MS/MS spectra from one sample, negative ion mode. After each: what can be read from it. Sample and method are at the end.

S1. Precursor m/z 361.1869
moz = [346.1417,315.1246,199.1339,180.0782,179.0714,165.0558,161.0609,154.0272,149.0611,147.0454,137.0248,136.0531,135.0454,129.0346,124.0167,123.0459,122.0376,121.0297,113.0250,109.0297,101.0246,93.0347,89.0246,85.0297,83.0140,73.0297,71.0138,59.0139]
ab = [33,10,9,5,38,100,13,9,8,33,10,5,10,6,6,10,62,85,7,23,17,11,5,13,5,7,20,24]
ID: Likely formula C17H30O8 ([M-H]-, ion C17H29O8-). Confidence 0.98. CE 27.5.
Assigned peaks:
  59.0139: C2H3O2-
  71.0138: C3H3O2-
  73.0297: C3H5O2-
  83.0140: C4H3O2-
  85.0297: C4H5O2-
  89.0246: C3H5O3-
  93.0347: C6H5O-
  101.0246: C4H5O3-
  109.0297: C6H5O2-
  113.0250: C5H5O3-
  121.0297: C7H5O2-
  122.0376: C7H6O2-•
  123.0459: C7H7O2-
  129.0346: C9H5O-
  135.0454: C8H7O2-
  137.0248: C7H5O3-
  147.0454: C9H7O2-
  149.0611: C9H9O2-
  161.0609: C10H9O2-
  165.0558: C9H9O3-
  179.0714: C10H11O3-
  199.1339: C11H19O3-

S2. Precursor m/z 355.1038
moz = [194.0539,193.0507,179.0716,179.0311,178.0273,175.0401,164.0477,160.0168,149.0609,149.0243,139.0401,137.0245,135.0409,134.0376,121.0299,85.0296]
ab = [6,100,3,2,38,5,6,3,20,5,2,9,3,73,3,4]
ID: Feruloyl Hexoside, COc1cc(C=CC(=O)OC2OC(CO)C(O)C(O)C2O)ccc1O or a close isomer (C16H20O9, [M-H]-). Class: Cinnamic acids and derivatives. Confidence 0.94. CE 27.5.
Candidates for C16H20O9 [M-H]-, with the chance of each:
  Feruloyl Hexoside, COc1cc(C=CC(=O)OC2OC(CO)C(O)C(O)C2O)ccc1O, p=0.41
  not listed, p=0.59
Assigned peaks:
  134.0376: C8H6O2-•
  137.0245: C7H5O3-
  149.0243: C8H5O3-
  149.0609: C9H9O2-
  175.0401: C10H7O3-
  178.0273: C9H6O4-•
  193.0507: C10H9O4-

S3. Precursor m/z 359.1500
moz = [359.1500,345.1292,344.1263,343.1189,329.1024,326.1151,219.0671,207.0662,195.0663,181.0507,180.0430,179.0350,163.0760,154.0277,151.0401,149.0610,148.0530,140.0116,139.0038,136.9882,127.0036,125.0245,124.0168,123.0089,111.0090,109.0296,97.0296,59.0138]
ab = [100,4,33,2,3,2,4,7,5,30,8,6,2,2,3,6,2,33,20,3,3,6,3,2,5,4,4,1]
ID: Composition C20H23O6-; not identified further. Confidence 1.00. CE 27.5.
Assigned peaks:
  59.0138: C2H3O2-
  97.0296: C5H5O2-
  109.0296: C6H5O2-
  111.0090: C5H3O3-
  125.0245: C6H5O3-
  127.0036: C5H3O4-
  140.0116: C6H4O4-•
  149.0610: C9H9O2-
  151.0401: C8H7O3-
  163.0760: C10H11O2-
  179.0350: C9H7O4-
  180.0430: C9H8O4-•
  181.0507: C9H9O4-
  195.0663: C10H11O4-
  207.0662: C11H11O4-
  219.0671: C12H11O4-
  343.1189: C19H19O6- (CH4 lost)
  344.1263: C19H20O6-•
  359.1500: C20H23O6- precursor

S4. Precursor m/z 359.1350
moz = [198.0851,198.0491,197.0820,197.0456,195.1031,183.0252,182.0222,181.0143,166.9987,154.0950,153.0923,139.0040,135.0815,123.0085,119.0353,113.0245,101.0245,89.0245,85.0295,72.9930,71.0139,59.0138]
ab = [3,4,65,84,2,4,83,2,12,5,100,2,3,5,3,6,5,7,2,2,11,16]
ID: Composition C16H23O9-; not identified further. Confidence 1.00. CE 27.5.
Assigned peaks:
  59.0138: C2H3O2-
  71.0139: C3H3O2-
  89.0245: C3H5O3-
  101.0245: C4H5O3-
  113.0245: C5H5O3-
  153.0923: C9H13O2-
  182.0222: C8H6O5-•
  197.0456: C9H9O5-
  197.0820: C10H13O4-

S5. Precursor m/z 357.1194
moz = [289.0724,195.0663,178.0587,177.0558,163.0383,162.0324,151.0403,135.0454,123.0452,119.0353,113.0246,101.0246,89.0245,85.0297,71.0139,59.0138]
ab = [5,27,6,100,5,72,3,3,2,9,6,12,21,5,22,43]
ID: Likely formula C16H22O9 ([M-H]-, ion C16H21O9-). Confidence 0.99. CE 27.5.
Assigned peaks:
  59.0138: C2H3O2-
  71.0139: C3H3O2-
  85.0297: C4H5O2-
  89.0245: C3H5O3-
  101.0246: C4H5O3-
  113.0246: C5H5O3-
  119.0353: C4H7O4-
  162.0324: C9H6O3-•
  177.0558: C10H9O3-
  195.0663: C10H11O4-
  289.0724: C15H13O6- (CH8O3 lost)

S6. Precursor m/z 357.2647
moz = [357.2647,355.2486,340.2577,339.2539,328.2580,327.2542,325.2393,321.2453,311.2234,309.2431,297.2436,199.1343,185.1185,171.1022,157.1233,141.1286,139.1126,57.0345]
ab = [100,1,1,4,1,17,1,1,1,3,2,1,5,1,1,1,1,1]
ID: Composition C20H37O5-; not identified further. Class: Fatty Acyls. Confidence 1.00. CE 27.5.
Assigned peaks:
  57.0345: C3H5O-
  139.1126: C9H15O-
  141.1286: C9H17O-
  185.1185: C10H17O3-
  199.1343: C11H19O3-
  297.2436: C18H33O3- (C2H4O2 lost)
  309.2431: C19H33O3- (CH4O2 lost)
  311.2234: C18H31O4- (C2H6O lost)
  325.2393: C19H33O4- (CH4O lost)
  327.2542: C19H35O4- (CH2O lost)
  339.2539: C20H35O4- (H2O lost)
  357.2647: C20H37O5- precursor

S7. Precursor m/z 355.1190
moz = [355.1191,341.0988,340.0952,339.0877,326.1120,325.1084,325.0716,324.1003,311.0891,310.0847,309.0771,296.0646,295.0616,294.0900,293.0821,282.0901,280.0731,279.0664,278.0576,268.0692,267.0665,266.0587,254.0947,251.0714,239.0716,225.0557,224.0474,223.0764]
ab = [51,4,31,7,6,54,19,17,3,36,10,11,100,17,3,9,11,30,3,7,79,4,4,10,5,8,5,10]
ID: Composition C20H19O6-; not identified further. Confidence 1.00. CE 27.5.
Assigned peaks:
  223.0764: C15H11O2-
  225.0557: C14H9O3-
  239.0716: C15H11O3-
  251.0714: C16H11O3-
  267.0665: C16H11O4- (C4H8O2 lost)
  279.0664: C17H11O4- (C3H8O2 lost)
  294.0900: C18H14O4-•
  295.0616: C17H11O5- (C3H8O lost)
  309.0771: C18H13O5- (C2H6O lost)
  310.0847: C18H14O5-•
  324.1003: C19H16O5-•
  325.0716: C18H13O6- (C2H6 lost)
  325.1084: C19H17O5- (CH2O lost)
  339.0877: C19H15O6- (CH4 lost)
  340.0952: C19H16O6-•
  355.1191: C20H19O6- precursor

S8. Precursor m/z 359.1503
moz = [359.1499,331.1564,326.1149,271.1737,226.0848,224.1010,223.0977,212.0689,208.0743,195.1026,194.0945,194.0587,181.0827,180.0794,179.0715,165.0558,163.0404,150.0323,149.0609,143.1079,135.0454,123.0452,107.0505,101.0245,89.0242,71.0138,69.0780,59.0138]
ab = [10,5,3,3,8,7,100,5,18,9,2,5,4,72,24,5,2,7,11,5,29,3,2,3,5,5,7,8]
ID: Composition C20H23O6-; not identified further. Confidence 1.00. CE 27.5.
Assigned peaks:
  59.0138: C2H3O2-
  71.0138: C3H3O2-
  89.0242: C3H5O3-
  135.0454: C8H7O2-
  143.1079: C8H15O2-
  149.0609: C9H9O2-
  165.0558: C9H9O3-
  179.0715: C10H11O3-
  180.0794: C10H12O3-•
  195.1026: C11H15O3-
  208.0743: C11H12O4-•
  223.0977: C12H15O4-
  331.1564: C19H23O5- (CO lost)
  359.1499: C20H23O6- precursor

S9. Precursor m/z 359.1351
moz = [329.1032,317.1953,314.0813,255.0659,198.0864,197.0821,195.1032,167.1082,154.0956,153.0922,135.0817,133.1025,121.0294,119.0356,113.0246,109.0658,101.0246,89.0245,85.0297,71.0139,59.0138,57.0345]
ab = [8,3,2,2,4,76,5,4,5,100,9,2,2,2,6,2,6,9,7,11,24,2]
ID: Likely formula C16H24O9 ([M-H]-, ion C16H23O9-). Confidence 0.98. CE 27.5.
Assigned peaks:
  59.0138: C2H3O2-
  71.0139: C3H3O2-
  85.0297: C4H5O2-
  89.0245: C3H5O3-
  101.0246: C4H5O3-
  113.0246: C5H5O3-
  135.0817: C9H11O-
  153.0922: C9H13O2-
  195.1032: C11H15O3-
  197.0821: C10H13O4-

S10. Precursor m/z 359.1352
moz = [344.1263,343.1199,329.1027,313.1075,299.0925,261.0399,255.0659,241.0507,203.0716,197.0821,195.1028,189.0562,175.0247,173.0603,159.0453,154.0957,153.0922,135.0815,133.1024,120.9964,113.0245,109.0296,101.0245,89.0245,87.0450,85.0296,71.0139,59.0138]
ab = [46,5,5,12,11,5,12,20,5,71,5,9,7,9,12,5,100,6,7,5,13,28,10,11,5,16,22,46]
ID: Likely formula C16H24O9 ([M-H]-, ion C16H23O9-). Confidence 0.91. CE 27.5.
Assigned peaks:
  59.0138: C2H3O2-
  71.0139: C3H3O2-
  85.0296: C4H5O2-
  87.0450: C4H7O2-
  89.0245: C3H5O3-
  101.0245: C4H5O3-
  109.0296: C6H5O2-
  113.0245: C5H5O3-
  133.1024: C10H13-
  135.0815: C9H11O-
  153.0922: C9H13O2-
  159.0453: C10H7O2-
  173.0603: C11H9O2-
  175.0247: C6H7O6-
  189.0562: C11H9O3-
  195.1028: C11H15O3-
  197.0821: C10H13O4-
  241.0507: C14H9O4-
  255.0659: C15H11O4-
  261.0399: C13H9O6- (C3H14O3 lost)

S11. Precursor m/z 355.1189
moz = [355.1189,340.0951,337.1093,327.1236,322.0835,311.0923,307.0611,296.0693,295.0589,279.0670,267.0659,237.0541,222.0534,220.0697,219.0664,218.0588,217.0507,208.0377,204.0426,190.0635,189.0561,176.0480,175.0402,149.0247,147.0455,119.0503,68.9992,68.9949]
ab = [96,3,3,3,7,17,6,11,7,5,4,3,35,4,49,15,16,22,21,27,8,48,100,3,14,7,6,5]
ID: Composition C20H19O6-; not identified further. Confidence 1.00. CE 27.5.
Assigned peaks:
  68.9992: C3HO2-
  119.0503: C8H7O-
  147.0455: C9H7O2-
  175.0402: C10H7O3-
  176.0480: C10H8O3-•
  189.0561: C11H9O3-
  190.0635: C11H10O3-•
  204.0426: C11H8O4-•
  208.0377: C10H8O5-•
  217.0507: C12H9O4-
  218.0588: C12H10O4-•
  219.0664: C12H11O4-
  222.0534: C11H10O5-•
  279.0670: C17H11O4- (C3H8O2 lost)
  296.0693: C17H12O5-•
  307.0611: C18H11O5- (C2H8O lost)
  311.0923: C18H15O5- (C2H4O lost)
  355.1189: C20H19O6- precursor

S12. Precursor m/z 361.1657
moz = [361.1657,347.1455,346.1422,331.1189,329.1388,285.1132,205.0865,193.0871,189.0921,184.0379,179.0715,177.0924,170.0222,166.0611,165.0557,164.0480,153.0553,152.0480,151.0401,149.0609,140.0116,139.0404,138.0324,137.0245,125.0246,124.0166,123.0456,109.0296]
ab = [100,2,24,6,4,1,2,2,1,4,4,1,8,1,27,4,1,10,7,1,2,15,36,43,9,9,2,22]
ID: Likely formula C20H26O6 ([M-H]-, ion C20H25O6-). Confidence 0.99. CE 27.5.
Assigned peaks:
  109.0296: C6H5O2-
  123.0456: C7H7O2-
  124.0166: C6H4O3-•
  125.0246: C6H5O3-
  137.0245: C7H5O3-
  138.0324: C7H6O3-•
  139.0404: C7H7O3-
  151.0401: C8H7O3-
  152.0480: C8H8O3-•
  165.0557: C9H9O3-
  170.0222: C7H6O5-•
  179.0715: C10H11O3-
  193.0871: C11H13O3-
  331.1189: C18H19O6- (C2H6 lost)
  346.1422: C19H22O6-•
  361.1657: C20H25O6- precursor

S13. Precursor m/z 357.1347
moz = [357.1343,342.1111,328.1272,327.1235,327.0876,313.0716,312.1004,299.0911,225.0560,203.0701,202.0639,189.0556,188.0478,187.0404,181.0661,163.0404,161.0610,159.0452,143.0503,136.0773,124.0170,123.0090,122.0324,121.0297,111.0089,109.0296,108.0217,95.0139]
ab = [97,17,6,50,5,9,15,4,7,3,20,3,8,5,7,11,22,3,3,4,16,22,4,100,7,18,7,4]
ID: Composition C20H21O6-; not identified further. Confidence 1.00. CE 27.5.
Assigned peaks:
  109.0296: C6H5O2-
  111.0089: C5H3O3-
  121.0297: C7H5O2-
  124.0170: C6H4O3-•
  161.0610: C10H9O2-
  163.0404: C9H7O3-
  181.0661: C13H9O-
  187.0404: C11H7O3-
  202.0639: C12H10O3-•
  225.0560: C14H9O3-
  312.1004: C18H16O5-•
  313.0716: C17H13O6- (C3H8 lost)
  327.0876: C18H15O6- (C2H6 lost)
  327.1235: C19H19O5- (CH2O lost)
  342.1111: C19H18O6-•
  357.1343: C20H21O6- precursor

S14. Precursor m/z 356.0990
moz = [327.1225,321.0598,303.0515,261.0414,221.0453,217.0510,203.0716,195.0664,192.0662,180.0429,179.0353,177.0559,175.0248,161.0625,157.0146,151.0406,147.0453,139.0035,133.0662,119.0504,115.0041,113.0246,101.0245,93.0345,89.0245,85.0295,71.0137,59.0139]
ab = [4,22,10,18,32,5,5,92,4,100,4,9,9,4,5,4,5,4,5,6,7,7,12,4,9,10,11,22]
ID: Tentative composition C15H18NO9-. Confidence 0.87. CE 27.5.
Candidates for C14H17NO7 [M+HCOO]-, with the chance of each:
  Dhurrin, N#CC(OC1OC(CO)C(O)C(O)C1O)c1ccc(O)cc1, p=0.30
  N#CC(OC1OC(CO)C(O)C(O)C1O)c1cccc(O)c1, p=0.08
  not listed, p=0.62
Assigned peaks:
  59.0139: C2H3O2-
  71.0137: C3H3O2-
  85.0295: C4H5O2-
  89.0245: C3H5O3-
  101.0245: C4H5O3-
  113.0246: C5H5O3-
  115.0041: C4H3O4-
  119.0504: C8H7O-
  133.0662: C9H9O-
  147.0453: C9H7O2-
  157.0146: C6H5O5-
  175.0248: C6H7O6-
  177.0559: C10H9O3-
  179.0353: C9H7O4-
  180.0429: C9H8O4-•
  195.0664: C10H11O4-
  203.0716: C12H11O3-
  217.0510: C12H9O4-
  221.0453: C11H9O5-
  261.0414: C13H9O6- (C2H9NO3 lost)
  303.0515: C15H11O7- (2 H2O + NH3 lost)

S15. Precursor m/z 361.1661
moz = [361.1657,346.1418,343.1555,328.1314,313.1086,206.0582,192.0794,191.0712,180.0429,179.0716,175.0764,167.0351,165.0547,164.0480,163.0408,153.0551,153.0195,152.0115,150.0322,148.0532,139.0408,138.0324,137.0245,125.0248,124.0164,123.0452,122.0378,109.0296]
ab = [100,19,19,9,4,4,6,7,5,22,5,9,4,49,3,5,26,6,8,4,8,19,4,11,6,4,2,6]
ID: Likely formula C20H26O6 ([M-H]-, ion C20H25O6-). Class: Dibenzylbutane lignans. Confidence 0.99. CE 27.5.
Candidates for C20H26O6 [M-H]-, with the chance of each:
  COc1cc(CC(C)C(C)C(O)c2cc(O)c(O)c(OC)c2)ccc1O (in silico), p=0.19
  not listed, p=0.81
Assigned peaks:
  109.0296: C6H5O2-
  123.0452: C7H7O2-
  124.0164: C6H4O3-•
  125.0248: C6H5O3-
  137.0245: C7H5O3-
  138.0324: C7H6O3-•
  139.0408: C7H7O3-
  150.0322: C8H6O3-•
  152.0115: C7H4O4-•
  153.0195: C7H5O4-
  153.0551: C8H9O3-
  163.0408: C9H7O3-
  164.0480: C9H8O3-•
  167.0351: C8H7O4-
  175.0764: C11H11O2-
  179.0716: C10H11O3-
  191.0712: C11H11O3-
  192.0794: C11H12O3-•
  313.1086: C18H17O5- (C2H8O lost)
  328.1314: C19H20O5-•
  343.1555: C20H23O5- (H2O lost)
  346.1418: C19H22O6-•
  361.1657: C20H25O6- precursor

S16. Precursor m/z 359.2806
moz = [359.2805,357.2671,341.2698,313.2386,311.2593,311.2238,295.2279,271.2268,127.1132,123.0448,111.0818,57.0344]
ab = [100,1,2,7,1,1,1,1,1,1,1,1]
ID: Likely formula C20H40O5 ([M-H]-, ion C20H39O5-). Class: Fatty Acyls. Confidence 0.98. CE 27.5.
Candidates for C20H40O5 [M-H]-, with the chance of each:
  ethyl 9,10,18-trihydroxyoctadecanoate, CCOC(=O)CCCCCCCC(O)C(O)CCCCCCCCO, p=0.10
  not listed, p=0.90
Assigned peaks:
  57.0344: C3H5O-
  111.0818: C7H11O-
  123.0448: C7H7O2-
  127.1132: C8H15O-
  295.2279: C18H31O3- (C2H8O2 lost)
  311.2238: C18H31O4- (C2H8O lost)
  311.2593: C19H35O3- (CH4O2 lost)
  313.2386: C18H33O4- (C2H6O lost)
  341.2698: C20H37O4- (H2O lost)
  359.2805: C20H39O5- precursor

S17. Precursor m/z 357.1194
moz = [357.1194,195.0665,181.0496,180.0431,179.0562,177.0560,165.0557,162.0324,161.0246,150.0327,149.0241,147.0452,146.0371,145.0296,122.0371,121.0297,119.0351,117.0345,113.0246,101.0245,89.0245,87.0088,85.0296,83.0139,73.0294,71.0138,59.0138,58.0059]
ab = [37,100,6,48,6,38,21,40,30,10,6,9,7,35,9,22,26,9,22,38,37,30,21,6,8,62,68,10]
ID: Likely formula C16H22O9 ([M-H]-, ion C16H21O9-). Confidence 1.00. CE 27.5.
Assigned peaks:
  59.0138: C2H3O2-
  71.0138: C3H3O2-
  73.0294: C3H5O2-
  83.0139: C4H3O2-
  85.0296: C4H5O2-
  87.0088: C3H3O3-
  89.0245: C3H5O3-
  101.0245: C4H5O3-
  113.0246: C5H5O3-
  117.0345: C8H5O-
  119.0351: C4H7O4-
  121.0297: C7H5O2-
  145.0296: C9H5O2-
  147.0452: C9H7O2-
  149.0241: C8H5O3-
  161.0246: C9H5O3-
  162.0324: C9H6O3-•
  165.0557: C9H9O3-
  177.0560: C10H9O3-
  179.0562: C6H11O6-
  180.0431: C9H8O4-•
  195.0665: C10H11O4-
  357.1194: C16H21O9- precursor

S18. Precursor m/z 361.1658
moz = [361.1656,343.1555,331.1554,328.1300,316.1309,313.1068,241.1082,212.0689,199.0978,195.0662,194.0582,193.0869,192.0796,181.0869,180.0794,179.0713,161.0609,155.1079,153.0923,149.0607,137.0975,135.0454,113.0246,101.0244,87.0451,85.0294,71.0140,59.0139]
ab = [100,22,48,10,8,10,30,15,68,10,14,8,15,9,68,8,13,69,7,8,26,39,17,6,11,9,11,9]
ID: Composition C20H25O6-; not identified further. Confidence 1.00. CE 27.5.
Assigned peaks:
  59.0139: C2H3O2-
  71.0140: C3H3O2-
  85.0294: C4H5O2-
  87.0451: C4H7O2-
  101.0244: C4H5O3-
  113.0246: C5H5O3-
  135.0454: C8H7O2-
  137.0975: C9H13O-
  149.0607: C9H9O2-
  153.0923: C9H13O2-
  155.1079: C9H15O2-
  161.0609: C10H9O2-
  179.0713: C10H11O3-
  180.0794: C10H12O3-•
  181.0869: C10H13O3-
  192.0796: C11H12O3-•
  193.0869: C11H13O3-
  194.0582: C10H10O4-•
  195.0662: C10H11O4-
  199.0978: C10H15O4-
  212.0689: C10H12O5-•
  241.1082: C12H17O5-
  331.1554: C19H23O5- (CH2O lost)
  343.1555: C20H23O5- (H2O lost)
  361.1656: C20H25O6- precursor

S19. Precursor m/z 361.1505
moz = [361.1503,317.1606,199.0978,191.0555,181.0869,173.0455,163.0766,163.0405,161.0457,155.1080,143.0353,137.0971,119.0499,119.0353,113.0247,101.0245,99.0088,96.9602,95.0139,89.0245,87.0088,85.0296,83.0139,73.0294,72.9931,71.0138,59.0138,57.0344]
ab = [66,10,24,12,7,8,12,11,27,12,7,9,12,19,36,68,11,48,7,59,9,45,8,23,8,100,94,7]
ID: Composition C16H25O9-; not identified further. Confidence 1.00. CE 27.5.
Assigned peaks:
  57.0344: C3H5O-
  59.0138: C2H3O2-
  71.0138: C3H3O2-
  72.9931: C2HO3-
  73.0294: C3H5O2-
  83.0139: C4H3O2-
  85.0296: C4H5O2-
  87.0088: C3H3O3-
  89.0245: C3H5O3-
  95.0139: C5H3O2-
  99.0088: C4H3O3-
  101.0245: C4H5O3-
  113.0247: C5H5O3-
  119.0353: C4H7O4-
  119.0499: C8H7O-
  137.0971: C9H13O-
  143.0353: C6H7O4-
  155.1080: C9H15O2-
  161.0457: C6H9O5-
  163.0405: C9H7O3-
  163.0766: C10H11O2-
  173.0455: C7H9O5-
  181.0869: C10H13O3-
  191.0555: C7H11O6-
  199.0978: C10H15O4-
  317.1606: C15H25O7- (CO2 lost)
  361.1503: C16H25O9- precursor

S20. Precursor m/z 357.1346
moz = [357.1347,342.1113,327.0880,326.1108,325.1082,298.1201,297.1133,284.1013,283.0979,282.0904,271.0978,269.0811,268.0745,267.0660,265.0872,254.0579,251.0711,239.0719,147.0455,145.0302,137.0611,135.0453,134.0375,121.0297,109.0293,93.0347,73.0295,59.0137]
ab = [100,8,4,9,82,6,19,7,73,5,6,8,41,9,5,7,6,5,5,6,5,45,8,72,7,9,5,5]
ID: Composition C20H21O6-; not identified further. Confidence 1.00. CE 27.5.
Assigned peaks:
  59.0137: C2H3O2-
  73.0295: C3H5O2-
  93.0347: C6H5O-
  109.0293: C6H5O2-
  121.0297: C7H5O2-
  135.0453: C8H7O2-
  137.0611: C8H9O2-
  145.0302: C9H5O2-
  147.0455: C9H7O2-
  239.0719: C15H11O3-
  251.0711: C16H11O3-
  265.0872: C17H13O3- (C3H8O3 lost)
  267.0660: C16H11O4- (C4H10O2 lost)
  268.0745: C16H12O4-•
  271.0978: C16H15O4- (C4H6O2 lost)
  283.0979: C17H15O4- (C3H6O2 lost)
  297.1133: C18H17O4- (C2H4O2 lost)
  325.1082: C19H17O5- (CH4O lost)
  327.0880: C18H15O6- (C2H6 lost)
  357.1347: C20H21O6- precursor

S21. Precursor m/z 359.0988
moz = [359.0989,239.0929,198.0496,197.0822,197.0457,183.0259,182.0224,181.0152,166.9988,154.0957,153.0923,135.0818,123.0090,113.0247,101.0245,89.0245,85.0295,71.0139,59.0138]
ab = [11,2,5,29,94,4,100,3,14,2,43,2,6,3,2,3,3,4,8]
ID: Likely formula C15H20O10 ([M-H]-, ion C15H19O10-). Class: Tannins. Confidence 0.96. CE 27.5.
Assigned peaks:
  59.0138: C2H3O2-
  153.0923: C9H13O2-
  182.0224: C8H6O5-•
  197.0457: C9H9O5-
  197.0822: C10H13O4-
  359.0989: C15H19O10- precursor

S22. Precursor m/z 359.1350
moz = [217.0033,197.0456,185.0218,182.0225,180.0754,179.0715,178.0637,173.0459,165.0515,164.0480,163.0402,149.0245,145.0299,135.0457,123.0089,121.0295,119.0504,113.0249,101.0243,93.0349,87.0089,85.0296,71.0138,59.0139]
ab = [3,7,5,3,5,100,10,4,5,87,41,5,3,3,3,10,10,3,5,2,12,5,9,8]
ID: Composition C16H23O9-; not identified further. Confidence 0.97. CE 27.5.
Assigned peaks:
  59.0139: C2H3O2-
  71.0138: C3H3O2-
  85.0296: C4H5O2-
  87.0089: C3H3O3-
  101.0243: C4H5O3-
  119.0504: C8H7O-
  121.0295: C7H5O2-
  149.0245: C8H5O3-
  163.0402: C9H7O3-
  164.0480: C9H8O3-•
  178.0637: C10H10O3-•
  179.0715: C10H11O3-
  197.0456: C9H9O5-

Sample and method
Study organism: Schisandra chinensis
Instrument: Q Exactive
Title: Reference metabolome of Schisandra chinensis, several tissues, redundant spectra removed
